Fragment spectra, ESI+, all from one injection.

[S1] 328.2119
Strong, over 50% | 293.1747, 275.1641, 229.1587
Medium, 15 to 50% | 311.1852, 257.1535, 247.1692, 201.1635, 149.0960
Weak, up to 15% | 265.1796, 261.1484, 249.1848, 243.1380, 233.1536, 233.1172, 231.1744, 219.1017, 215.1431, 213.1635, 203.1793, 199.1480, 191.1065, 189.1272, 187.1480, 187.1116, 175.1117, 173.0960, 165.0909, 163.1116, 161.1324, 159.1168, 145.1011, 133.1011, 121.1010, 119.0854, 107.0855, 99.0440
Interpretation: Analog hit: Isolactarorufin | CC1(C)CC2C(C1)C(C)(O)C13CC1(COC3=O)C2O | [M+NH4]+ | delta +44.0262 | +C2H4O. Likely C17H26O5, observed as [M+NH4]+. Treat the relationship as a lead only. It comes off at 543 s.
Peak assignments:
- 99.0440: C5H7O2+
- 107.0855: C8H11+
- 119.0854: C9H11+
- 133.1011: C10H13+
- 145.1011: C11H13+
- 149.0960: C10H13O+
- 159.1168: C12H15+
- 161.1324: C12H17+
- 163.1116: C11H15O+
- 165.0909: C10H13O2+
- 173.0960: C12H13O+
- 175.1117: C12H15O+
- 215.1431: C15H19O+
- 229.1587: C16H21O+ (loss of CH9NO4)
- 233.1536: C15H21O2+ (loss of C2H9NO3)
- 247.1692: C16H23O2+ (loss of CH7NO3)
- 257.1535: C17H21O2+ (loss of H9NO3)
- 265.1796: C16H25O3+ (loss of CH5NO2)
- 275.1641: C17H23O3+ (loss of 2 H2O + NH3)
- 293.1747: C17H25O4+ (loss of H2O + NH3)
- 311.1852: C17H27O5+ (loss of NH3)

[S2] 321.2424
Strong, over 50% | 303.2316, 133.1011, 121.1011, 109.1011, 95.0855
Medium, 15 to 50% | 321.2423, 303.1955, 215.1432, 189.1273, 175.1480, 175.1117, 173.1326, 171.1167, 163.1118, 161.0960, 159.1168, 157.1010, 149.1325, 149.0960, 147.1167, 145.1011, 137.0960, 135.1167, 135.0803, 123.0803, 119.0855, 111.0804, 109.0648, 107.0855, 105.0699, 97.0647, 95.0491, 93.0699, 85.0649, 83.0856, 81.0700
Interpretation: C20H33O3+; most likely C20H32O3 as [M+H]+. No structure assigned. Class: Prenol lipids. Confidence 0.82. It comes off at 541 s.
Peak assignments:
- 81.0700: C6H9+
- 83.0856: C6H11+
- 85.0649: C5H9O+
- 93.0699: C7H9+
- 95.0491: C6H7O+
- 95.0855: C7H11+
- 97.0647: C6H9O+
- 105.0699: C8H9+
- 107.0855: C8H11+
- 109.0648: C7H9O+
- 109.1011: C8H13+
- 111.0804: C7H11O+
- 119.0855: C9H11+
- 123.0803: C8H11O+
- 133.1011: C10H13+
- 135.0803: C9H11O+
- 135.1167: C10H15+
- 137.0960: C9H13O+
- 145.1011: C11H13+
- 147.1167: C11H15+
- 149.0960: C10H13O+
- 149.1325: C11H17+
- 157.1010: C12H13+
- 159.1168: C12H15+
- 161.0960: C11H13O+
- 163.1118: C11H15O+
- 171.1167: C13H15+
- 173.1326: C13H17+
- 175.1117: C12H15O+
- 175.1480: C13H19+
- 189.1273: C13H17O+
- 303.2316: C20H31O2+ (loss of H2O)
- 321.2423: precursor

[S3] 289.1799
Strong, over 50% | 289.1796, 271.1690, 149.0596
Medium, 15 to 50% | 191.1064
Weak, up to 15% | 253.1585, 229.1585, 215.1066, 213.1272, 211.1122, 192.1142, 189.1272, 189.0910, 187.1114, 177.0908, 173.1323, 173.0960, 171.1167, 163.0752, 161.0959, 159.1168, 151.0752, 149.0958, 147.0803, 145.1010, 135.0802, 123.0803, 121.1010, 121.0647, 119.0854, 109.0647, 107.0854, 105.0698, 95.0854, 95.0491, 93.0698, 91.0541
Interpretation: Composition C18H25O3+; not identified further. Confidence 1.00. It comes off at 542 s.
Peak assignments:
- 93.0698: C7H9+
- 107.0854: C8H11+
- 109.0647: C7H9O+
- 121.0647: C8H9O+
- 135.0802: C9H11O+
- 145.1010: C11H13+
- 147.0803: C10H11O+
- 149.0596: C9H9O2+
- 149.0958: C10H13O+
- 151.0752: C9H11O2+
- 173.0960: C12H13O+
- 177.0908: C11H13O2+
- 187.1114: C13H15O+
- 189.1272: C13H17O+
- 191.1064: C12H15O2+ (loss of C6H10O)
- 213.1272: C15H17O+ (loss of C3H8O2)
- 229.1585: C16H21O+ (loss of C2H4O2)
- 271.1690: C18H23O2+ (loss of H2O)
- 289.1796: precursor

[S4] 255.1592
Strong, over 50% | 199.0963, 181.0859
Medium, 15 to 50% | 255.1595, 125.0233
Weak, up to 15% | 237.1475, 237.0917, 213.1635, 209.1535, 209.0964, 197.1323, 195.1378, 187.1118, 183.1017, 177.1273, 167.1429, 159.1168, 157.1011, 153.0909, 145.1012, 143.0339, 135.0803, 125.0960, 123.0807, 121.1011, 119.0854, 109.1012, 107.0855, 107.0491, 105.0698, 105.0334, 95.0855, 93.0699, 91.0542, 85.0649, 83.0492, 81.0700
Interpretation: Composition C14H23O4+; not identified further. Confidence 1.00. It comes off at 541 s.
Peak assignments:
- 81.0700: C6H9+
- 91.0542: C7H7+
- 93.0699: C7H9+
- 95.0855: C7H11+
- 107.0491: C7H7O+
- 107.0855: C8H11+
- 109.1012: C8H13+
- 119.0854: C9H11+
- 125.0233: C6H5O3+
- 125.0960: C8H13O+
- 143.0339: C6H7O4+
- 153.0909: C9H13O2+
- 159.1168: C12H15+ (loss of C2H8O4)
- 167.1429: C11H19O+ (loss of C3H4O3)
- 177.1273: C12H17O+ (loss of C2H6O3)
- 181.0859: C10H13O3+ (loss of C4H10O)
- 183.1017: C10H15O3+ (loss of C4H8O)
- 187.1118: C13H15O+ (loss of CH8O3)
- 195.1378: C12H19O2+ (loss of C2H4O2)
- 199.0963: C10H15O4+ (loss of C4H8)
- 209.1535: C13H21O2+ (loss of CH2O2)
- 237.1475: C14H21O3+ (loss of H2O)
- 255.1595: precursor

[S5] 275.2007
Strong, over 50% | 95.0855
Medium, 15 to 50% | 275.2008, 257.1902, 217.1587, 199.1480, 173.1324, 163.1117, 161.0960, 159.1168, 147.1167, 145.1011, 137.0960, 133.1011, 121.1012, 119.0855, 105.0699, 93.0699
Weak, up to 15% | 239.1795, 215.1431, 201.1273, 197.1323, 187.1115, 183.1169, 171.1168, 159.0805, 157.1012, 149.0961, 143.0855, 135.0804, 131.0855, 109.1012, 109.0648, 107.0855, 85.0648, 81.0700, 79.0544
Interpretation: Composition C18H27O2+; not identified further. Confidence 1.00. It comes off at 548 s.
Peak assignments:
- 79.0544: C6H7+
- 81.0700: C6H9+
- 85.0648: C5H9O+
- 93.0699: C7H9+
- 95.0855: C7H11+
- 105.0699: C8H9+
- 107.0855: C8H11+
- 109.0648: C7H9O+
- 109.1012: C8H13+
- 119.0855: C9H11+
- 131.0855: C10H11+
- 133.1011: C10H13+
- 135.0804: C9H11O+
- 137.0960: C9H13O+
- 143.0855: C11H11+
- 145.1011: C11H13+
- 147.1167: C11H15+
- 149.0961: C10H13O+
- 157.1012: C12H13+
- 159.0805: C11H11O+
- 159.1168: C12H15+
- 161.0960: C11H13O+
- 163.1117: C11H15O+
- 171.1168: C13H15+
- 173.1324: C13H17+
- 187.1115: C13H15O+ (loss of C5H12O)
- 197.1323: C15H17+ (loss of C3H10O2)
- 199.1480: C15H19+ (loss of C3H8O2)
- 201.1273: C14H17O+ (loss of C4H10O)
- 215.1431: C15H19O+ (loss of C3H8O)
- 217.1587: C15H21O+ (loss of C3H6O)
- 239.1795: C18H23+ (loss of 2 H2O)
- 257.1902: C18H25O+ (loss of H2O)
- 275.2008: precursor

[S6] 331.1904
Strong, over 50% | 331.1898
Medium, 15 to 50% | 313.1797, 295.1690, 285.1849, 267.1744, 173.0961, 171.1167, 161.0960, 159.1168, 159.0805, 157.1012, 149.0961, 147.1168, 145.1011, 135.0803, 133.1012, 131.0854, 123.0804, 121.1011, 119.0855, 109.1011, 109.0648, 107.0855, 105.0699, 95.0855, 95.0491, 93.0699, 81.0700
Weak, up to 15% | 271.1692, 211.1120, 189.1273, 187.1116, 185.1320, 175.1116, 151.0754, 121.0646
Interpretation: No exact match. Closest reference: 3,8,12,16-tetramethyl-7,18-dioxatricyclo[13.3.0.06,8]octadeca-2,11,15-trien-17-one, CC1=CCCC2(C)OC2CCC(C)=CC2OC(=O)C(C)=C2CC1 ([M+H]+ 317.2111), shifted by +13.9793 (+O -H2). So [M+H]+ of C20H26O4. Treat the relationship as a lead only. It comes off at 545 s.
Peak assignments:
- 81.0700: C6H9+
- 93.0699: C7H9+
- 95.0491: C6H7O+
- 95.0855: C7H11+
- 105.0699: C8H9+
- 107.0855: C8H11+
- 109.0648: C7H9O+
- 109.1011: C8H13+
- 119.0855: C9H11+
- 121.0646: C8H9O+
- 123.0804: C8H11O+
- 131.0854: C10H11+
- 133.1012: C10H13+
- 135.0803: C9H11O+
- 145.1011: C11H13+
- 147.1168: C11H15+
- 149.0961: C10H13O+
- 157.1012: C12H13+
- 159.0805: C11H11O+
- 159.1168: C12H15+
- 161.0960: C11H13O+
- 171.1167: C13H15+
- 173.0961: C12H13O+
- 175.1116: C12H15O+
- 185.1320: C14H17+
- 187.1116: C13H15O+
- 189.1273: C13H17O+
- 211.1120: C15H15O+
- 267.1744: C19H23O+ (loss of CH2O2 + H2O)
- 271.1692: C18H23O2+ (loss of C2H4O2)
- 285.1849: C19H25O2+ (loss of CH2O2)
- 295.1690: C20H23O2+ (loss of 2 H2O)
- 313.1797: C20H25O3+ (loss of H2O)
- 331.1898: precursor

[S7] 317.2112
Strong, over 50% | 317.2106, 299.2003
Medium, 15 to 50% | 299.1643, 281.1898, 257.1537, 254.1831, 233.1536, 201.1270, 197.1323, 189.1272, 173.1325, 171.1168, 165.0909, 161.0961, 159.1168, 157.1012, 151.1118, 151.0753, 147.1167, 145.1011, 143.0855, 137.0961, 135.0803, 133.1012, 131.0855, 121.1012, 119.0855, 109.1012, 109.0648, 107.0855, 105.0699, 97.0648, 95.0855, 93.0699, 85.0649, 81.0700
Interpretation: Composition C20H29O3+; not identified further. Confidence 1.00. It comes off at 548 s.
Peak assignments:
- 81.0700: C6H9+
- 85.0649: C5H9O+
- 93.0699: C7H9+
- 95.0855: C7H11+
- 97.0648: C6H9O+
- 105.0699: C8H9+
- 107.0855: C8H11+
- 109.0648: C7H9O+
- 109.1012: C8H13+
- 119.0855: C9H11+
- 131.0855: C10H11+
- 133.1012: C10H13+
- 135.0803: C9H11O+
- 137.0961: C9H13O+
- 143.0855: C11H11+
- 145.1011: C11H13+
- 147.1167: C11H15+
- 151.0753: C9H11O2+
- 151.1118: C10H15O+
- 157.1012: C12H13+
- 159.1168: C12H15+
- 161.0961: C11H13O+
- 165.0909: C10H13O2+
- 171.1168: C13H15+
- 173.1325: C13H17+
- 189.1272: C13H17O+
- 197.1323: C15H17+
- 201.1270: C14H17O+
- 233.1536: C15H21O2+ (loss of C5H8O)
- 257.1537: C17H21O2+ (loss of C3H8O)
- 281.1898: C20H25O+ (loss of 2 H2O)
- 299.2003: C20H27O2+ (loss of H2O)
- 317.2106: precursor

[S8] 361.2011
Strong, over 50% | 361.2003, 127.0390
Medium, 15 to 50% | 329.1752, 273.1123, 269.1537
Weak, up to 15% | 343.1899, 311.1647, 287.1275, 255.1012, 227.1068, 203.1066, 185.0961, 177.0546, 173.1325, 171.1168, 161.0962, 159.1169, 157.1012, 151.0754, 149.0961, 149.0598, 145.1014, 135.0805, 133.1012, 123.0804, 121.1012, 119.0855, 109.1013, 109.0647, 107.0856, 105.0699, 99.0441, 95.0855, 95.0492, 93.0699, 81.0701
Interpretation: Composition C21H29O5+; not identified further. Confidence 1.00. It comes off at 543 s.
Peak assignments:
- 81.0701: C6H9+
- 93.0699: C7H9+
- 95.0855: C7H11+
- 99.0441: C5H7O2+
- 105.0699: C8H9+
- 107.0856: C8H11+
- 109.0647: C7H9O+
- 109.1013: C8H13+
- 119.0855: C9H11+
- 127.0390: C6H7O3+
- 133.1012: C10H13+
- 135.0805: C9H11O+
- 145.1014: C11H13+
- 149.0598: C9H9O2+
- 149.0961: C10H13O+
- 151.0754: C9H11O2+
- 157.1012: C12H13+
- 159.1169: C12H15+
- 161.0962: C11H13O+
- 171.1168: C13H15+
- 173.1325: C13H17+
- 203.1066: C13H15O2+
- 227.1068: C15H15O2+
- 269.1537: C18H21O2+ (loss of C3H8O3)
- 273.1123: C16H17O4+ (loss of C5H12O)
- 287.1275: C17H19O4+ (loss of C4H10O)
- 311.1647: C20H23O3+ (loss of CH6O2)
- 329.1752: C20H25O4+ (loss of CH4O)
- 343.1899: C21H27O4+ (loss of H2O)
- 361.2003: precursor

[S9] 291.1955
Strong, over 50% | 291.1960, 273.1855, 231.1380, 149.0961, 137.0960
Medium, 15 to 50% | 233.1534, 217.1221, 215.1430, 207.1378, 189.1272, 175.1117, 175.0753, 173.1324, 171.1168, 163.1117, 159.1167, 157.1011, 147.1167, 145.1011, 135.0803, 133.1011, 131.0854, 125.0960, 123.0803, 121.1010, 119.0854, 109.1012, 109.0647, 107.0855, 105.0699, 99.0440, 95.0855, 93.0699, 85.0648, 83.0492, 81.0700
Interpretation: Composition C18H27O3+; not identified further. Confidence 1.00. It comes off at 549 s.
Peak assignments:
- 81.0700: C6H9+
- 83.0492: C5H7O+
- 85.0648: C5H9O+
- 93.0699: C7H9+
- 95.0855: C7H11+
- 99.0440: C5H7O2+
- 105.0699: C8H9+
- 107.0855: C8H11+
- 109.0647: C7H9O+
- 109.1012: C8H13+
- 119.0854: C9H11+
- 123.0803: C8H11O+
- 125.0960: C8H13O+
- 131.0854: C10H11+
- 133.1011: C10H13+
- 135.0803: C9H11O+
- 137.0960: C9H13O+
- 145.1011: C11H13+
- 147.1167: C11H15+
- 149.0961: C10H13O+
- 157.1011: C12H13+
- 159.1167: C12H15+
- 163.1117: C11H15O+
- 171.1168: C13H15+
- 173.1324: C13H17+
- 175.0753: C11H11O2+
- 175.1117: C12H15O+
- 189.1272: C13H17O+
- 207.1378: C13H19O2+ (loss of C5H8O)
- 215.1430: C15H19O+ (loss of C3H8O2)
- 217.1221: C14H17O2+ (loss of C4H10O)
- 231.1380: C15H19O2+ (loss of C3H8O)
- 233.1534: C15H21O2+ (loss of C3H6O)
- 273.1855: C18H25O2+ (loss of H2O)
- 291.1960: precursor

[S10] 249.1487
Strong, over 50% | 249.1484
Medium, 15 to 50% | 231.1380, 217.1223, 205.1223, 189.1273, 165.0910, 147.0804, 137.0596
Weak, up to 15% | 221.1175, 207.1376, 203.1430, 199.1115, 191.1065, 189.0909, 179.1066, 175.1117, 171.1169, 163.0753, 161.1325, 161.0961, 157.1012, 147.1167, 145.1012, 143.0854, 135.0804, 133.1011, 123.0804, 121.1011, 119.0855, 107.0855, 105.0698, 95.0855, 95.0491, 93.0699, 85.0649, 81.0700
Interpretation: Composition C15H21O3+; not identified further. Confidence 1.00. It comes off at 546 s.
Peak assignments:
- 81.0700: C6H9+
- 85.0649: C5H9O+
- 93.0699: C7H9+
- 95.0491: C6H7O+
- 95.0855: C7H11+
- 105.0698: C8H9+
- 107.0855: C8H11+
- 119.0855: C9H11+
- 123.0804: C8H11O+
- 133.1011: C10H13+
- 135.0804: C9H11O+
- 137.0596: C8H9O2+
- 143.0854: C11H11+
- 145.1012: C11H13+
- 147.0804: C10H11O+
- 147.1167: C11H15+
- 157.1012: C12H13+ (loss of C3H8O3)
- 161.0961: C11H13O+ (loss of C4H8O2)
- 161.1325: C12H17+ (loss of C3H4O3)
- 163.0753: C10H11O2+ (loss of C5H10O)
- 165.0910: C10H13O2+ (loss of C5H8O)
- 171.1169: C13H15+ (loss of C2H6O3)
- 175.1117: C12H15O+ (loss of C3H6O2)
- 179.1066: C11H15O2+ (loss of C4H6O)
- 189.0909: C12H13O2+ (loss of C3H8O)
- 189.1273: C13H17O+ (loss of C2H4O2)
- 191.1065: C12H15O2+ (loss of C3H6O)
- 199.1115: C14H15O+ (loss of CH6O2)
- 203.1430: C14H19O+ (loss of CH2O2)
- 205.1223: C13H17O2+ (loss of C2H4O)
- 207.1376: C13H19O2+ (loss of C2H2O)
- 217.1223: C14H17O2+ (loss of CH4O)
- 221.1175: C13H17O3+ (loss of C2H4)
- 231.1380: C15H19O2+ (loss of H2O)
- 249.1484: precursor

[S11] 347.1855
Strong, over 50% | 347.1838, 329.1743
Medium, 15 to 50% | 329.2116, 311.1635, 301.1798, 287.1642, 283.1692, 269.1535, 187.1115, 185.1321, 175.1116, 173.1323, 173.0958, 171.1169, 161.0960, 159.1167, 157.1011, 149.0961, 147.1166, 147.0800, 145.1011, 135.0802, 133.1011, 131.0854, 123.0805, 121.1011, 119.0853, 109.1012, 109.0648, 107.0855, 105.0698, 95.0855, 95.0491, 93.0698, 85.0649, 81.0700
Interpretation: Composition C20H27O5+; not identified further. Confidence 1.00. It comes off at 541 s.
Peak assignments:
- 81.0700: C6H9+
- 85.0649: C5H9O+
- 93.0698: C7H9+
- 95.0491: C6H7O+
- 95.0855: C7H11+
- 105.0698: C8H9+
- 107.0855: C8H11+
- 109.0648: C7H9O+
- 109.1012: C8H13+
- 119.0853: C9H11+
- 123.0805: C8H11O+
- 131.0854: C10H11+
- 133.1011: C10H13+
- 135.0802: C9H11O+
- 145.1011: C11H13+
- 147.0800: C10H11O+
- 147.1166: C11H15+
- 149.0961: C10H13O+
- 157.1011: C12H13+
- 159.1167: C12H15+
- 161.0960: C11H13O+
- 171.1169: C13H15+
- 173.0958: C12H13O+
- 173.1323: C13H17+
- 175.1116: C12H15O+
- 185.1321: C14H17+
- 187.1115: C13H15O+
- 269.1535: C18H21O2+ (loss of C2H6O3)
- 283.1692: C19H23O2+ (loss of CH2O2 + H2O)
- 287.1642: C18H23O3+ (loss of C2H4O2)
- 301.1798: C19H25O3+ (loss of CH2O2)
- 311.1635: C20H23O3+ (loss of 2 H2O)
- 329.1743: C20H25O4+ (loss of H2O)
- 347.1838: precursor

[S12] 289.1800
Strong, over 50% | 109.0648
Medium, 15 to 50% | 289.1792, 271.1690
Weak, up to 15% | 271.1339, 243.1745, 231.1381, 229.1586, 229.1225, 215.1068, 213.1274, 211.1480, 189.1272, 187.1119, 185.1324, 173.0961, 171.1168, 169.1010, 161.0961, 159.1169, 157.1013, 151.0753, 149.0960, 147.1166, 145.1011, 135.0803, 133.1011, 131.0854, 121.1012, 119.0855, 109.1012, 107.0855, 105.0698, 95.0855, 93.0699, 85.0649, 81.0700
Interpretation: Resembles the [M+H]+ spectrum of nandrolone (CC12CCC3C4=C(CCC3C1CCC2O)CC(=O)CC4, m/z 275.2006); the precursor differs by +O -H2. That gives C18H24O3 ([M+H]+). The formula is firmer than the structure. It comes off at 549 s.
Peak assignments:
- 81.0700: C6H9+
- 93.0699: C7H9+
- 95.0855: C7H11+
- 105.0698: C8H9+
- 107.0855: C8H11+
- 109.0648: C7H9O+
- 109.1012: C8H13+
- 119.0855: C9H11+
- 131.0854: C10H11+
- 133.1011: C10H13+
- 135.0803: C9H11O+
- 145.1011: C11H13+
- 147.1166: C11H15+
- 149.0960: C10H13O+
- 157.1013: C12H13+
- 159.1169: C12H15+
- 161.0961: C11H13O+
- 169.1010: C13H13+
- 171.1168: C13H15+
- 173.0961: C12H13O+
- 185.1324: C14H17+
- 189.1272: C13H17O+
- 211.1480: C16H19+ (loss of C2H6O3)
- 213.1274: C15H17O+ (loss of C3H8O2)
- 215.1068: C14H15O2+ (loss of C4H10O)
- 271.1690: C18H23O2+ (loss of H2O)
- 289.1792: precursor

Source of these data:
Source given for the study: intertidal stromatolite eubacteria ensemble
MS platform: Q Exactive
Study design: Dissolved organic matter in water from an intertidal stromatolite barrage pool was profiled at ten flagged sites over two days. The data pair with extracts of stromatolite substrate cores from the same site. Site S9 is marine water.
Sample metadata: site: S10; material: pool water (dissolved organic matter); setting: stromatolite barrage pool; method: C18 reverse phase, positive ESI, Q Exactive
Data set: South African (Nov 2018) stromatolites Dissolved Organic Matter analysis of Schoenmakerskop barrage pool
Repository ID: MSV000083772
